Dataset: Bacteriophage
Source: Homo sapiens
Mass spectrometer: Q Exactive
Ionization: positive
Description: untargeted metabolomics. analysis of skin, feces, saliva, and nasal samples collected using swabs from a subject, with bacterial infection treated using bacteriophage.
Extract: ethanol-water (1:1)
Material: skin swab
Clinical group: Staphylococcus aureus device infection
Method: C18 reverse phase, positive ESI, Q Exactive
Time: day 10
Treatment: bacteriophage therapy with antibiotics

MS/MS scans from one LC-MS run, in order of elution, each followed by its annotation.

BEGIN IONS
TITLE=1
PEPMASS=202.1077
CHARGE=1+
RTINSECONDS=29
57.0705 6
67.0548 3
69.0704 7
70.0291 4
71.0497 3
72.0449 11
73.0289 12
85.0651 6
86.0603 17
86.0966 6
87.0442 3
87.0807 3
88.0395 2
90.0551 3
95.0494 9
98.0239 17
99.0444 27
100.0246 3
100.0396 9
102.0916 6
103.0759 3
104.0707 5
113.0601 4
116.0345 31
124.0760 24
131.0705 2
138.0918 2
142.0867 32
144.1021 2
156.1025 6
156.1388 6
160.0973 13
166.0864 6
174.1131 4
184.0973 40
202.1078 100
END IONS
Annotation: Composition C9H16NO4+; not identified further.
Peak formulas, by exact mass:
- 57.0705: C4H9+
- 67.0548: C5H7+
- 69.0704: C5H9+
- 70.0291: C3H4NO+
- 71.0497: C4H7O+
- 72.0449: C3H6NO+
- 73.0289: C3H5O2+
- 85.0651: C5H9O+
- 86.0603: C4H8NO+
- 86.0966: C5H12N+
- 87.0442: C4H7O2+
- 87.0807: C5H11O+
- 88.0395: C3H6NO2+
- 90.0551: C3H8NO2+
- 95.0494: C6H7O+
- 98.0239: C4H4NO2+
- 99.0444: C5H7O2+
- 100.0396: C4H6NO2+
- 102.0916: C5H12NO+
- 103.0759: C5H11O2+ (C4H5NO2 lost)
- 104.0707: C4H10NO2+ (C5H6O2 lost)
- 113.0601: C6H9O2+ (C3H7NO2 lost)
- 116.0345: C4H6NO3+ (C5H10O lost)
- 124.0760: C7H10NO+ (C2H6O3 lost)
- 131.0705: C6H11O3+ (C3H5NO lost)
- 138.0918: C8H12NO+ (CH2O2 + H2O lost)
- 142.0867: C7H12NO2+ (C2H4O2 lost)
- 144.1021: C7H14NO2+ (C2H2O2 lost)
- 156.1025: C8H14NO2+ (CH2O2 lost)
- 160.0973: C7H14NO3+ (C2H2O lost)
- 166.0864: C9H12NO2+ (2 H2O lost)
- 174.1131: C8H16NO3+ (CO lost)
- 184.0973: C9H14NO3+ (H2O lost)
- 202.1078: C9H16NO4+ (precursor)

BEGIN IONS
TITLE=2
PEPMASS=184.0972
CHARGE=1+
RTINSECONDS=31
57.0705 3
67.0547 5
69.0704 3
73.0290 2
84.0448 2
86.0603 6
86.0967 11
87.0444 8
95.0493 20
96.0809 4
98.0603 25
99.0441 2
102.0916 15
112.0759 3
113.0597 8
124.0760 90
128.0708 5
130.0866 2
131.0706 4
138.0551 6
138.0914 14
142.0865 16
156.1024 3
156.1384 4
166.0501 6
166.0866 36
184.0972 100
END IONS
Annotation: Composition C9H14NO3+; not identified further.
Peak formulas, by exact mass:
- 67.0547: C5H7+
- 86.0603: C4H8NO+ (C5H6O2 lost)
- 86.0967: C5H12N+ (C4H2O3 lost)
- 87.0444: C4H7O2+ (C5H7NO lost)
- 95.0493: C6H7O+ (C3H7NO2 lost)
- 96.0809: C6H10N+ (C3H4O3 lost)
- 98.0603: C5H8NO+ (C4H6O2 lost)
- 102.0916: C5H12NO+ (C4H2O2 lost)
- 113.0597: C6H9O2+ (C3H5NO lost)
- 124.0760: C7H10NO+ (C2H4O2 lost)
- 128.0708: C6H10NO2+ (C3H4O lost)
- 131.0706: C6H11O3+ (C3H3N lost)
- 138.0551: C7H8NO2+ (C2H6O lost)
- 138.0914: C8H12NO+ (CH2O2 lost)
- 142.0865: C7H12NO2+ (C2H2O lost)
- 166.0866: C9H12NO2+ (H2O lost)
- 184.0972: C9H14NO3+ (precursor)

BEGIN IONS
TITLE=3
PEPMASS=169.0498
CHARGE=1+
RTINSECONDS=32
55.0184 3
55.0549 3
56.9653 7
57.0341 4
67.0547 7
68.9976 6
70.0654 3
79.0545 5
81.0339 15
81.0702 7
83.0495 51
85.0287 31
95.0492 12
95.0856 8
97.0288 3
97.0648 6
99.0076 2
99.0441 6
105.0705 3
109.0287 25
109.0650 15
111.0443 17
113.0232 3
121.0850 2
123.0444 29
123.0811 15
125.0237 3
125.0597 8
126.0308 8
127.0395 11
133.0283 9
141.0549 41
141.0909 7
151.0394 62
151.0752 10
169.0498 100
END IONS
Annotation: Ion C8H9O4+, likely [M+H]+ of C8H8O4; structure open.
Peak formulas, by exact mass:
- 55.0184: C3H3O+
- 55.0549: C4H7+
- 57.0341: C3H5O+
- 67.0547: C5H7+
- 68.9976: C3HO2+
- 79.0545: C6H7+ (C2H2O4 lost)
- 81.0339: C5H5O+ (C3H4O3 lost)
- 81.0702: C6H9+ (C2O4 lost)
- 83.0495: C5H7O+ (C3H2O3 lost)
- 85.0287: C4H5O2+ (C4H4O2 lost)
- 95.0492: C6H7O+ (C2H2O3 lost)
- 97.0288: C5H5O2+ (C3H4O2 lost)
- 97.0648: C6H9O+ (C2O3 lost)
- 99.0441: C5H7O2+ (C3H2O2 lost)
- 109.0287: C6H5O2+ (C2H4O2 lost)
- 111.0443: C6H7O2+ (C2H2O2 lost)
- 113.0232: C5H5O3+ (C3H4O lost)
- 123.0444: C7H7O2+ (CH2O2 lost)
- 125.0237: C6H5O3+ (C2H4O lost)
- 125.0597: C7H9O2+ (CO2 lost)
- 126.0308: C6H6O3+•
- 127.0395: C6H7O3+ (C2H2O lost)
- 133.0283: C8H5O2+ (2 H2O lost)
- 141.0549: C7H9O3+ (CO lost)
- 151.0394: C8H7O3+ (H2O lost)
- 169.0498: C8H9O4+ (precursor)

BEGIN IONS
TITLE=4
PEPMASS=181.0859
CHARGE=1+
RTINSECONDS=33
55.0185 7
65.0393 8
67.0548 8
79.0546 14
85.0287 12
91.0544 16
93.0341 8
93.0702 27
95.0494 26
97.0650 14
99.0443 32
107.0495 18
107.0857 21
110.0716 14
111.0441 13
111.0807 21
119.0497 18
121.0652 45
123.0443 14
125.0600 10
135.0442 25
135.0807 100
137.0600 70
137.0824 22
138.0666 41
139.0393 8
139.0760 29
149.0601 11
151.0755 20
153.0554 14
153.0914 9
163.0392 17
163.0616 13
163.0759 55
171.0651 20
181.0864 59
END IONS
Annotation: Composition C10H13O3+; not identified further.
Peak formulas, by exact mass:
- 55.0185: C3H3O+
- 65.0393: C5H5+
- 67.0548: C5H7+
- 79.0546: C6H7+
- 85.0287: C4H5O2+ (C6H8O lost)
- 91.0544: C7H7+ (C3H6O3 lost)
- 93.0341: C6H5O+ (C4H8O2 lost)
- 93.0702: C7H9+ (C3H4O3 lost)
- 95.0494: C6H7O+ (C4H6O2 lost)
- 97.0650: C6H9O+ (C4H4O2 lost)
- 99.0443: C5H7O2+ (C5H6O lost)
- 107.0495: C7H7O+ (C3H6O2 lost)
- 107.0857: C8H11+ (C2H2O3 lost)
- 111.0441: C6H7O2+ (C4H6O lost)
- 111.0807: C7H11O+ (C3H2O2 lost)
- 119.0497: C8H7O+ (C2H6O2 lost)
- 121.0652: C8H9O+ (C2H4O2 lost)
- 123.0443: C7H7O2+ (C3H6O lost)
- 125.0600: C7H9O2+ (C3H4O lost)
- 135.0442: C8H7O2+ (C2H6O lost)
- 135.0807: C9H11O+ (CH2O2 lost)
- 137.0600: C8H9O2+ (C2H4O lost)
- 139.0393: C7H7O3+ (C3H6 lost)
- 139.0760: C8H11O2+ (C2H2O lost)
- 149.0601: C9H9O2+ (CH4O lost)
- 151.0755: C9H11O2+ (CH2O lost)
- 153.0554: C8H9O3+ (C2H4 lost)
- 153.0914: C9H13O2+ (CO lost)
- 163.0759: C10H11O2+ (H2O lost)
- 181.0864: C10H13O3+ (precursor)

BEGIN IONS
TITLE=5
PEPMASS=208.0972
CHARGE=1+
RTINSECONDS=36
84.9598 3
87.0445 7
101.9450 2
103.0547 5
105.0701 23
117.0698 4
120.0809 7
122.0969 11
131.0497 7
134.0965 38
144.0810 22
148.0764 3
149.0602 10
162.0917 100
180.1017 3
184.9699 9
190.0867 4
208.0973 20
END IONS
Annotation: Ion C11H14NO3+, likely [M+H]+ of C11H13NO3; structure open. Likely class: Carboxylic acids and derivatives.
Peak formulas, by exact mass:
- 87.0445: C4H7O2+
- 103.0547: C8H7+
- 105.0701: C8H9+
- 120.0809: C8H10N+ (C3H4O3 lost)
- 122.0969: C8H12N+ (C3H2O3 lost)
- 131.0497: C9H7O+ (C2H7NO2 lost)
- 134.0965: C9H12N+ (C2H2O3 lost)
- 144.0810: C10H10N+ (CH2O2 + H2O lost)
- 149.0602: C9H9O2+ (C2H5NO lost)
- 162.0917: C10H12NO+ (CH2O2 lost)
- 208.0973: C11H14NO3+ (precursor)

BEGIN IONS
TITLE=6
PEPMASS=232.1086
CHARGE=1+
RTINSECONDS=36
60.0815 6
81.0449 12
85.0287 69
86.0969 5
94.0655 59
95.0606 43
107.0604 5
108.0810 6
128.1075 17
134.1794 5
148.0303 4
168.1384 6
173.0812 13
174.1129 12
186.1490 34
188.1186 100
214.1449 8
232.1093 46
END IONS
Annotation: Composition C12H14N3O2+; not identified further.
Peak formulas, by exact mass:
- 81.0449: C4H5N2+
- 85.0287: C4H5O2+
- 94.0655: C6H8N+
- 95.0606: C5H7N2+
- 107.0604: C6H7N2+
- 108.0810: C7H10N+
- 188.1186: C11H14N3+ (CO2 lost)
- 232.1093: C12H14N3O2+ (precursor)

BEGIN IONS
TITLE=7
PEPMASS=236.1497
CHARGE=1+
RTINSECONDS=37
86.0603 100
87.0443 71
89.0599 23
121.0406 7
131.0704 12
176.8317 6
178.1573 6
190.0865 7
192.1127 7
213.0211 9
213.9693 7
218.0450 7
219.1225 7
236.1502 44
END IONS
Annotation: Ion C10H22NO5+, likely [M+H]+ of C10H21NO5; structure open.
Peak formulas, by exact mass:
- 86.0603: C4H8NO+
- 87.0443: C4H7O2+
- 89.0599: C4H9O2+
- 131.0704: C6H11O3+
- 219.1225: C10H19O5+ (NH3 lost)
- 236.1502: C10H22NO5+ (precursor)
Structure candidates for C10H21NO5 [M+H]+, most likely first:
- 2-[2-(2-hydroxyethoxy)ethoxy]ethyl 4-aminobutanoate, NCCCC(=O)OCCOCCOCCO, p=0.48
- 4-[2-[2-(2-hydroxyethoxy)ethoxy]ethoxy]butanamide, NC(=O)CCCOCCOCCOCCO, p=0.04
- other, p=0.48

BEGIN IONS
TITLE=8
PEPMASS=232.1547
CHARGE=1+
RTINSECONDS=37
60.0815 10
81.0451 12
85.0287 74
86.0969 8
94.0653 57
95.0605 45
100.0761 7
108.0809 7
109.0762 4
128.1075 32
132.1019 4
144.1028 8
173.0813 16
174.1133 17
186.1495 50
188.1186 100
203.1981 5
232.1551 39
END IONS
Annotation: acylcarnitine; CAR 4:0; C11H21NO4; [M+H]+. Branching and the place of the chain on the backbone are not determined.
Peak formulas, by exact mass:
- 60.0815: C3H10N+
- 85.0287: C4H5O2+
- 86.0969: C5H12N+
- 94.0653: C6H8N+
- 100.0761: C5H10NO+
- 108.0809: C7H10N+
- 128.1075: C7H14NO+
- 132.1019: C6H14NO2+
- 144.1028: C7H14NO2+ (C4H8O2 lost)
- 173.0813: C8H13O4+ (C3H9N lost)
- 174.1133: C8H16NO3+ (C3H6O lost)
- 186.1495: C10H20NO2+ (CH2O2 lost)
- 232.1551: C11H22NO4+ (precursor)

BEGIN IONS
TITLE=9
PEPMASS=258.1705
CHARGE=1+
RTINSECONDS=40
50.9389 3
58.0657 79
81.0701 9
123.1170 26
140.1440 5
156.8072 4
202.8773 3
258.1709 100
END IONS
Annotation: Ion C13H24NO4+, likely [M+H]+ of C13H23NO4; structure open.
Peak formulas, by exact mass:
- 58.0657: C3H8N+
- 81.0701: C6H9+
- 123.1170: C9H15+
- 140.1440: C9H18N+
- 258.1709: C13H24NO4+ (precursor)
Structure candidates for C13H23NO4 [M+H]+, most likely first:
- 4-oxo-4-(2,2,6,6-tetramethylpiperidin-4-yl)oxybutanoic acid, CC1(C)CC(OC(=O)CCC(=O)O)CC(C)(C)N1, p=0.39
- COC(=O)CC(=O)OC1CC(C)(C)NC(C)(C)C1, p=0.07
- other, p=0.54

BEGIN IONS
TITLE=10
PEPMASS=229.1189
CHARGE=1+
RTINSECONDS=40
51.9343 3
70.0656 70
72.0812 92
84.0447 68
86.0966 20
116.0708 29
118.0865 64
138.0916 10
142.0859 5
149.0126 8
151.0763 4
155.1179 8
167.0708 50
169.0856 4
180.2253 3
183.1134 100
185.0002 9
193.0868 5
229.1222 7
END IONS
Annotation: Ion C10H17N2O4+, likely [M+H]+ of C10H16N2O4; structure open. Likely class: Carboxylic acids and derivatives.
Peak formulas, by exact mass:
- 70.0656: C4H8N+
- 72.0812: C4H10N+
- 84.0447: C4H6NO+
- 86.0966: C5H12N+
- 116.0708: C5H10NO2+
- 118.0865: C5H12NO2+
- 138.0916: C8H12NO+ (C2H5NO3 lost)
- 142.0859: C7H12NO2+ (C3H5NO2 lost)
- 151.0763: C9H11O2+ (CH6N2O2 lost)
- 155.1179: C8H15N2O+ (C2H2O3 lost)
- 167.0708: C9H11O3+ (CH6N2O lost)
- 169.0856: C9H13O3+ (CH4N2O lost)
- 183.1134: C9H15N2O2+ (CH2O2 lost)
Structure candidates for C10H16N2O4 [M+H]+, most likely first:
- Pyroglutamylvaline, CC(C)C(NC(=O)C1CCC(=O)N1)C(=O)O, p=0.30
- 3-(3,6-dioxo-5-propan-2-ylpiperazin-2-yl)propanoic acid, CC(C)C1NC(=O)C(CCC(=O)O)NC1=O, p=0.05
- other, p=0.65

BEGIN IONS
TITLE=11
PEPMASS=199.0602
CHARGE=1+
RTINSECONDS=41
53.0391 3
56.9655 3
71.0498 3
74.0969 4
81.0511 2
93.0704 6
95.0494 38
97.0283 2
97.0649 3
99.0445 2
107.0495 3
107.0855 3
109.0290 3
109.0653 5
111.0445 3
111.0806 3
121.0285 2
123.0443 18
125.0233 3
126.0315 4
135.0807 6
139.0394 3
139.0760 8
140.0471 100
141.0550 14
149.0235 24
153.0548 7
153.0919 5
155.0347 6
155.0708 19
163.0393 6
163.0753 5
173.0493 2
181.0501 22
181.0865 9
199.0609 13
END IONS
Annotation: Ion C9H11O5+, likely [M+H]+ of C9H10O5; structure open.
Peak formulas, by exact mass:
- 93.0704: C7H9+
- 95.0494: C6H7O+
- 109.0653: C7H9O+ (C2H2O4 lost)
- 123.0443: C7H7O2+ (C2H4O3 lost)
- 140.0471: C7H8O3+•
- 141.0550: C7H9O3+ (C2H2O2 lost)
- 149.0235: C8H5O3+ (CH6O2 lost)
- 153.0548: C8H9O3+ (CH2O2 lost)
- 155.0347: C7H7O4+ (C2H4O lost)
- 155.0708: C8H11O3+ (CO2 lost)
- 163.0393: C9H7O3+ (2 H2O lost)
- 181.0501: C9H9O4+ (H2O lost)
- 199.0609: C9H11O5+ (precursor)
Structure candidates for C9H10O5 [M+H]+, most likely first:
- Syringic acid, COc1cc(C(=O)O)cc(OC)c1O, p=0.12
- 3-Hydroxy-4,5-dimethoxybenzoic acid, COc1cc(C(=O)O)cc(O)c1OC, p=0.09
- other, p=0.79

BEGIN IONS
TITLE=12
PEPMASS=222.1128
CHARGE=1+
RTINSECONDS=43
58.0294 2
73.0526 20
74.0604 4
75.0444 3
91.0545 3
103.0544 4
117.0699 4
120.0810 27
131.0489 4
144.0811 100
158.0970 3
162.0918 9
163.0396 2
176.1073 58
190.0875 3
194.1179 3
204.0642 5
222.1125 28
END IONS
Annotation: Composition C12H16NO3+; not identified further. Likely class: Carboxylic acids and derivatives.
Peak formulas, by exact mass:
- 74.0604: C3H8NO+
- 103.0544: C8H7+
- 120.0810: C8H10N+
- 144.0811: C10H10N+ (C2H6O3 lost)
- 162.0918: C10H12NO+ (C2H4O2 lost)
- 176.1073: C11H14NO+ (CH2O2 lost)
- 222.1125: C12H16NO3+ (precursor)
Structure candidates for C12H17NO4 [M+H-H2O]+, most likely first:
- CC(NC(Cc1ccccc1)C(=O)O)C(O)O, p=0.18
- other, p=0.82
